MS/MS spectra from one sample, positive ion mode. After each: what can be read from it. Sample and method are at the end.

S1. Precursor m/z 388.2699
large (> 50 %): 101.060 [C5H9O2+] / 111.044 [C6H7O2+] / 55.055 [C4H7+] / 317.210 / 353.232 [C20H33O5+ (loss of H2O + NH3)] / 70.066 / 137.046 / 91.054 [C7H7+] / 83.050 [C5H7O+] / 93.070 [C7H9+] / 81.070 [C6H9+] | medium (15–50 %): 86.097 / 335.219 / 119.086 [C9H11+] / 129.055 [C6H9O3+] / 84.081 / 95.086 [C7H11+] / 105.070 [C8H9+] / 79.055 [C6H7+] / 67.055 [C5H7+] / 371.260 / 189.164 [C14H21+] / 110.071 / 69.070 [C5H9+] / 181.085 / 121.065 [C8H9O+] / 159.117 [C12H15+] / 107.086 [C8H11+]
Annotation?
The ion is C20H38NO6+. Likely class: Fatty Acyls. Estimated probability 1.00. It comes off at 2.5 min.

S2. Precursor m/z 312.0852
large (> 50 %): 156.077 [C6H10N3O2+] / 108.045 [C6H6NO+] / 156.011 [C6H6NO2S+] | medium (15–50 %): 92.050 [C6H6N+] / 312.083 [precursor] / 245.103 | small (≤ 15 %): 154.061 [C6H8N3O2+] / 173.058 [C9H7N3O+•] / 85.029 [C4H5O2+] / 68.050 [C4H6N+] / 65.039 [C5H5+] / 218.023 / 127.050 [C5H7N2O2+] / 157.081 / 155.069 / 110.060 [C6H8NO+] / 109.048 / 141.053 / 230.079 [C9H16N3S2+ (loss of C4H2O2)] / 157.014 / 93.053 / 67.055 / 99.055 / 293.211 / 246.107 / 95.086 / 81.070 / 91.055
Identity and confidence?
Ion C13H18N3O2S2+; neutral C13H17N3O2S2, RDBE 7; structure open. It comes off at 2.6 min.

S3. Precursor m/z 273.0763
large (> 50 %): 273.075 [precursor] / 123.044 [C7H7O2+] / 271.060 | medium (15–50 %): 95.050 [C6H7O+] / 107.049 [C7H7O+] / 179.034 [C9H7O4+ (loss of C6H6O)] / 151.039 [C8H7O3+] / 153.018 [C7H5O4+] / 91.055 [C7H7+] / 121.029 [C7H5O2+] / 81.070 / 255.064 / 227.070 [C14H11O3+ (loss of CH2O2)] / 95.086 / 67.055 [C5H7+] / 157.101 [C12H13+] / 271.206 | small (≤ 15 %): 105.070 [C8H9+] / 131.085 / 79.055 [C6H7+] / 121.065 [C8H9O+] / 55.055 [C4H7+] / 93.070 [C7H9+] / 69.070 / 84.081 / 129.070 [C10H9+] / 107.086 / 149.059 [C9H9O2+]
Identity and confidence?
C15H13O5+ fits the precursor and fragments; [M+H]+ of C15H12O5. Structure not assigned. It comes off at 2.6 min.

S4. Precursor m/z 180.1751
large (> 50 %): 180.175 [precursor] | medium (15–50 %): 81.070 [C6H9+ (loss of C6H13N)] / 55.055 [C4H7+] / 95.086 [C7H11+ (loss of C5H11N)] / 121.101 [C9H13+ (loss of C3H9N)] / 93.070 [C7H9+ (loss of C5H13N)] / 163.148 [C12H19+ (loss of NH3)] / 107.086 [C8H11+ (loss of C4H11N)] / 69.071 [C5H9+] | small (≤ 15 %): 67.055 [C5H7+] / 79.055 [C6H7+] / 83.086 [C6H11+ (loss of C6H11N)] / 91.055 [C7H7+ (loss of C5H15N)] / 97.102 [C7H13+ (loss of C5H9N)] / 96.081 [C6H10N+ (loss of C6H12)] / 136.076 / 56.966 / 84.081 [C5H10N+ (loss of C7H12)] / 135.117 [C10H15+ (loss of C2H7N)] / 109.101 [C8H13+ (loss of C4H9N)] / 110.097 [C7H12N+ (loss of C5H10)] / 119.086 / 95.050 / 124.112 [C8H14N+ (loss of C4H8)] / 119.049 / 57.071 [C4H9+] / 82.066 [C5H8N+ (loss of C7H14)] / 70.066 [C4H8N+]
Which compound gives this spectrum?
The ion is C12H22N+. Estimated probability 0.97. It comes off at 2.6 min.

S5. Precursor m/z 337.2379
large (> 50 %): 301.216 [C20H29O2+ (loss of 2 H2O)] / 67.055 [C5H7+] / 91.055 [C7H7+] / 81.070 [C6H9+] / 79.055 [C6H7+] / 131.086 [C10H11+] / 55.055 [C4H7+] / 93.070 [C7H9+] / 105.070 [C8H9+] | medium (15–50 %): 95.086 [C7H11+] / 319.224 / 119.086 [C9H11+] / 111.044 [C6H7O2+] / 107.086 [C8H11+] / 117.070 [C9H9+] / 69.071 [C5H9+] / 101.060 [C5H9O2+] / 145.101 [C11H13+] / 87.044 [C4H7O2+] / 157.101 [C12H13+] / 129.070 [C10H9+] / 83.050 [C5H7O+] / 133.101 [C10H13+] / 143.086 [C11H11+] / 283.205 / 171.117 [C13H15+] / 159.116 [C12H15+] / 121.102 [C9H13+]
Annotation?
The ion is C20H33O4+. Estimated probability 1.00. It comes off at 2.6 min.
Chance of each structure: dinoprost, CCCCCC(O)C=CC1C(O)CC(O)C1CC=CCCCC(=O)O as [M+H-H2O]+ 0.30 | PGB1, CCCCCC(O)C=CC1=C(CCCCCCC(=O)O)C(=O)CC1 as [M+H]+ 0.26 | Prostaglandin F2-alpha 1,11-lactone, CCCCCC(O)C=CC1C2CC(O)C1CC=CCCCC(=O)O2 as [M+H]+ 0.04 | none of these 0.40

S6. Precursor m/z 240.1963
large (> 50 %): 95.086 [C7H11+] / 57.071 [C4H9+] / 81.070 [C6H9+] / 69.070 [C5H9+] / 67.055 [C5H7+] / 240.197 [precursor] | medium (15–50 %): 55.055 [C4H7+] / 154.159 [C10H20N+ (loss of C4H6O2)] / 93.070 [C7H9+] / 71.086 [C5H11+] / 109.101 [C8H13+] / 83.086 [C6H11+] / 79.055 [C6H7+] / 107.086 [C8H11+] / 121.101 [C9H13+] / 91.055 [C7H7+] / 194.190 [C13H24N+ (loss of CH2O2)] / 97.101 [C7H13+] / 85.102 [C6H13+] / 223.183 / 105.034 [C7H5O+] / 97.065 [C6H9O+] / 58.066 / 84.081 / 183.174 [C12H23O+ (loss of C2H3NO)] / 105.070 [C8H9+] / 72.081 / 119.086 [C9H11+]
What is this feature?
The ion is C14H26NO2+. Estimated probability 1.00. It comes off at 2.7 min.

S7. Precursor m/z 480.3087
large (> 50 %): 184.073 [C5H15NO4P+] / 104.107 [C5H14NO+] | medium (15–50 %): 86.097 [C5H12N+] / 480.308 [precursor] / 125.000 [C2H6O4P+] | small (≤ 15 %): 60.081 [C3H10N+] / 462.300 [C23H45NO6P+ (loss of H2O)] / 71.074 / 98.984 [H4O4P+] / 69.070 [C5H9+] / 185.077 / 105.111 / 339.290 / 81.070 / 341.304 / 83.086 / 67.055 / 95.086 / 55.055 / 126.022 / 87.100 / 79.055 / 84.081 / 155.010 / 58.066 / 62.061 / 93.070 / 297.242
What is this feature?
lysophosphatidylcholine; LPC 15:1; C23H46NO7P; [M+H]+. It comes off at 2.8 min.

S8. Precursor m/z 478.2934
large (> 50 %): 104.107 [C5H14NO+] / 337.273 [C21H37O3+] | medium (15–50 %): 86.097 [C5H12N+] / 81.070 [C6H9+] / 125.000 [C4H6KO2+] / 67.055 [C5H7+] / 62.061 [C2H8NO+] / 184.073 [C7H15KNO2+] / 338.277 / 95.086 [C7H11+] | small (≤ 15 %): 60.081 [C3H10N+] / 55.055 [C4H7+] / 69.071 [C5H9+] / 83.086 [C6H11+] / 98.984 [C2H4KO2+] / 93.070 [C7H9+] / 71.074 / 79.055 [C6H7+] / 109.101 [C8H13+] / 476.313 / 57.034 [C3H5O+] / 306.278 / 107.086 [C8H11+] / 155.011 / 97.101 / 460.282 / 263.238 / 133.101
Which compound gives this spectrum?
The ion is C25H45KNO5+. Another ion of the same compound would help confirm this. Estimated probability 0.91. It comes off at 2.9 min.

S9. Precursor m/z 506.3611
large (> 50 %): 104.107 [C5H14NO+] / 86.097 [C5H12N+] | medium (15–50 %): 506.360 [precursor] / 88.040 [C3H6NO2+] / 125.000 [C2H6O4P+] / 184.073 [C5H15NO4P+] / 367.321 [C23H43O3+] / 334.346 [C23H44N+] / 85.029 [C4H5O2+] / 98.985 [H4O4P+] / 155.010 [C3H8O5P+] | small (≤ 15 %): 60.081 [C3H10N+] / 69.071 [C5H9+] / 352.356 / 57.071 [C4H9+] / 95.086 [C7H11+] / 195.003 / 81.071 [C6H9+] / 55.055 [C4H7+] / 67.055 [C5H7+] / 83.086 [C6H11+] / 488.352 [C26H51NO5P+ (loss of H2O)] / 62.061 [C2H8NO+] / 462.266 / 71.086 [C5H11+] / 71.073 / 84.081 [C5H10N+] / 70.066 [C4H8N+]
Annotation?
Best ion formula, uncertain: C26H53NO6P+. Likely class: Glycerophospholipids. Estimated probability 0.53. It comes off at 3.2 min.

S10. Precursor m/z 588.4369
large (> 50 %): 104.107 [C5H14NO+] | medium (15–50 %): 86.097 [C5H12N+] / 529.363 [C27H55NaO6P+ (loss of C3H9N)] / 588.436 [precursor] | small (≤ 15 %): 125.000 / 60.081 [C3H10N+] / 184.073 / 146.982 [C2H5NaO4P+] / 530.366 / 71.074 / 105.111 / 98.985 / 57.071 / 181.026 / 69.071 / 95.086 / 71.086 / 528.352 / 56.050 / 87.100 / 55.055 / 67.055 / 531.368 / 57.034 / 240.100
What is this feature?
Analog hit: LPC O-18:0 | [M+Na]+ | delta +56.0626 | +C4H8. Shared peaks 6, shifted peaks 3. That gives C30H64NO6P ([M+Na]+). Probably C4H8 more (longer chain); the site is not known. The link is tentative. It comes off at 3.4 min.

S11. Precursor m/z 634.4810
large (> 50 %): 184.073 [C5H15NO4P+] / 104.107 [C5H14NO+] / 264.268 [C18H34N+] | medium (15–50 %): 86.097 [C5H12N+] / 125.000 [C2H6O4P+] / 265.272 / 634.481 [precursor] / 82.066 [C5H8N+] / 60.081 [C3H10N+] | small (≤ 15 %): 282.279 [C18H36NO+] / 67.055 [C5H7+] / 71.073 / 81.070 [C6H9+] / 252.269 [C17H34N+] / 56.050 [C3H6N+] / 95.086 [C7H11+] / 69.070 [C5H9+] / 185.077 / 55.055 [C4H7+] / 105.111 / 57.071 [C4H9+] / 79.055 [C6H7+] / 98.984 [H4O4P+] / 96.081 [C6H10N+] / 93.070 / 632.635 / 616.469 / 83.086
Annotation?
Likely formula C34H68NO7P ([M+H]+, ion C34H69NO7P+). Likely class: Glycerophospholipids. Estimated probability 0.95. It comes off at 3.5 min.

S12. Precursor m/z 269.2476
large (> 50 %): 69.070 [C5H9+] / 136.062 / 81.070 [C6H9+] / 83.086 [C6H11+] / 57.071 [C4H9+] / 55.055 [C4H7+] / 95.086 [C7H11+] / 135.117 [C10H15+] / 219.210 [C16H27+ (loss of CH6O2)] | medium (15–50 %): 157.101 / 97.101 [C7H13+] / 237.221 [C16H29O+ (loss of CH4O)] / 93.070 [C7H9+] / 121.101 [C9H13+] / 67.055 [C5H7+] / 107.086 [C8H11+] / 71.086 [C5H11+] / 79.055 [C6H7+] / 109.101 [C8H13+] / 149.133 / 171.117 / 131.085 / 97.065 [C6H9O+] / 88.022 / 185.133 / 111.117 [C8H15+] / 129.070 / 143.086
What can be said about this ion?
The ion is C17H33O2+. Likely class: Fatty Acyls. Estimated probability 1.00. It comes off at 3.5 min.
Chance of each structure for C17H34O3 [M+H-H2O]+: methyl 7-hydroxyhexadecanoate, CCCCCCCCCC(O)CCCCCC(=O)OC 0.07 | methyl 10-hydroxyhexadecanoate, CCCCCCC(O)CCCCCCCCC(=O)OC 0.07 | methyl 8-hydroxyhexadecanoate, CCCCCCCCC(O)CCCCCCC(=O)OC 0.06 | methyl 6-hydroxyhexadecanoate, CCCCCCCCCCC(O)CCCCC(=O)OC 0.05 | methyl 9-hydroxyhexadecanoate, CCCCCCCC(O)CCCCCCCC(=O)OC 0.03 | none of these 0.72

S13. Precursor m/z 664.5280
large (> 50 %): 184.073 [C5H15NO4P+] | medium (15–50 %): 86.097 [C5H12N+] / 125.000 [C2H6O4P+] | small (≤ 15 %): 542.490 / 60.081 [C3H10N+] / 185.077 / 523.470 / 71.074 / 98.985 / 57.071 / 104.107 / 146.982 / 71.086 / 81.070 / 95.086 / 664.529 [precursor] / 67.055 / 87.100
Identity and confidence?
[M+H]+ of PC O-28:0, C36H74NO7P. Estimated probability 0.97. It comes off at 3.8 min.

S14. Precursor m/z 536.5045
large (> 50 %): 262.253 [C18H32N+] | medium (15–50 %): 82.066 [C5H8N+] / 263.256 | small (≤ 15 %): 518.492 [C34H64NO2+ (loss of H2O)] / 280.263 / 250.253 [C17H32N+] / 264.268 [C18H34N+] / 67.055 [C5H7+] / 95.086 [C7H11+] / 81.070 [C6H9+] / 55.055 [C4H7+] / 56.050 [C3H6N+] / 96.081 [C6H10N+] / 79.055 [C6H7+] / 69.070 / 519.496 / 93.070 / 500.481 / 95.073 / 91.055 / 107.086 / 57.071 / 83.086 / 108.081 / 70.066 / 94.065 / 256.263 / 109.101
Which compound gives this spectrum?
The ion is C34H66NO3+. Likely class: Sphingolipids. Estimated probability 1.00. It comes off at 3.9 min.

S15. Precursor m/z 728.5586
large (> 50 %): 184.073 / 57.071 [C4H9+] | medium (15–50 %): 71.086 [C5H11+] / 86.097 [C5H12N+] / 587.539 [C37H72NaO3+] / 67.055 [C5H7+] / 81.070 [C6H9+] / 339.289 / 95.086 [C7H11+] / 85.102 [C6H13+] / 363.288 [C21H40NaO3+] / 57.034 [C3H5O+] / 69.070 [C5H9+] / 125.000 / 93.070 [C7H9+] / 79.055 [C6H7+] / 55.055 [C4H7+] / 364.297 | small (≤ 15 %): 588.542 / 83.086 [C6H11+] / 586.529 / 91.055 [C7H7+] / 146.982 [C2H5NaO4P+] / 107.086 [C8H11+] / 121.101 [C9H13+] / 337.274 [C21H37O3+] / 71.074 / 109.102 [C8H13+]
What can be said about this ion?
The ion is C39H80NNaO7P+. Likely class: Glycerophospholipids. Another ion of the same compound would help confirm this. Estimated probability 0.93. It comes off at 4.2 min.

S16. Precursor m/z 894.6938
large (> 50 %): 184.073 [C5H15NO4P+] | medium (15–50 %): 86.097 [C5H12N+] / 125.000 [C2H6O4P+] | small (≤ 15 %): 185.077 / 71.074 / 98.984 / 104.107 / 894.694 [precursor] / 146.982 / 67.055 / 95.086 / 93.070 / 87.100 / 69.070 / 81.070
Identity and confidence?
phosphatidylcholine; PC 44:4; C52H96NO8P; [M+H]+. It comes off at 4.4 min.

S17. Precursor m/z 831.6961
large (> 50 %): 184.073 [C5H15NO4P+] | medium (15–50 %): 86.097 [C5H12N+] / 125.000 [C2H6O4P+] | small (≤ 15 %): 146.982 / 185.077 / 60.081 [C3H10N+] / 71.074 / 649.515 / 98.984 / 104.107 / 774.587 / 773.509 / 87.100 / 67.055 / 81.070 / 91.055 / 95.086 / 283.019 / 71.086 / 79.055
Which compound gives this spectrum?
The ion is C47H96N2O7P+. Another ion of the same compound would help confirm this. Estimated probability 0.97. It comes off at 5.7 min.

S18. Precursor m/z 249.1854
large (> 50 %): 95.086 [C7H11+] / 136.048 / 81.070 [C6H9+] / 67.055 [C5H7+] / 93.070 [C7H9+] / 121.101 [C9H13+] / 109.101 [C8H13+] | medium (15–50 %): 247.242 / 79.055 [C6H7+] / 135.117 [C10H15+] / 107.086 [C8H11+] / 69.070 [C5H9+] / 84.960 / 55.055 [C4H7+] / 249.185 [precursor] / 83.086 [C6H11+] / 91.055 [C7H7+] / 105.070 [C8H9+] / 149.132 [C11H17+] / 57.071 [C4H9+] / 97.101 [C7H13+] | small (≤ 15 %): 123.117 [C9H15+] / 174.901 / 117.071 [C9H9+] / 224.928 / 95.049 [C6H7O+] / 196.932 / 217.158
Annotation?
The ion is C16H25O2+. Estimated probability 1.00. It comes off at 7.0 min.

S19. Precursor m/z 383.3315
large (> 50 %): 383.330 [precursor] / 81.070 [C6H9+] | medium (15–50 %): 95.086 [C7H11+] / 109.065 [C7H9O+] / 97.065 [C6H9O+] / 367.334 / 105.070 [C8H9+] / 109.101 [C8H13+] / 69.070 [C5H9+] / 67.055 [C5H7+] / 107.086 [C8H11+] / 57.071 [C4H9+] / 79.055 [C6H7+] / 119.086 [C9H11+] / 133.101 [C10H13+] / 147.117 [C11H15+] / 135.117 [C10H15+] / 93.070 [C7H9+] / 145.101 [C11H13+] / 55.055 [C4H7+] | small (≤ 15 %): 71.086 [C5H11+] / 83.086 [C6H11+] / 121.101 [C9H13+] / 159.117 [C12H15+] / 161.133 [C12H17+] / 247.241 / 97.102 [C7H13+] / 149.132 [C11H17+]
Identity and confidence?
The ion is C27H43O+. Likely class: Steroids and steroid derivatives. Estimated probability 0.99. It comes off at 7.4 min.

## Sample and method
Sample origin: Mus musculus
MS platform: Q Exactive Plus
Health: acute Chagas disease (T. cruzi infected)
Material: large intestine tissue
Treatment: carnitine
Time: 10 days of treatment
Intestine segment position: C
Dataset: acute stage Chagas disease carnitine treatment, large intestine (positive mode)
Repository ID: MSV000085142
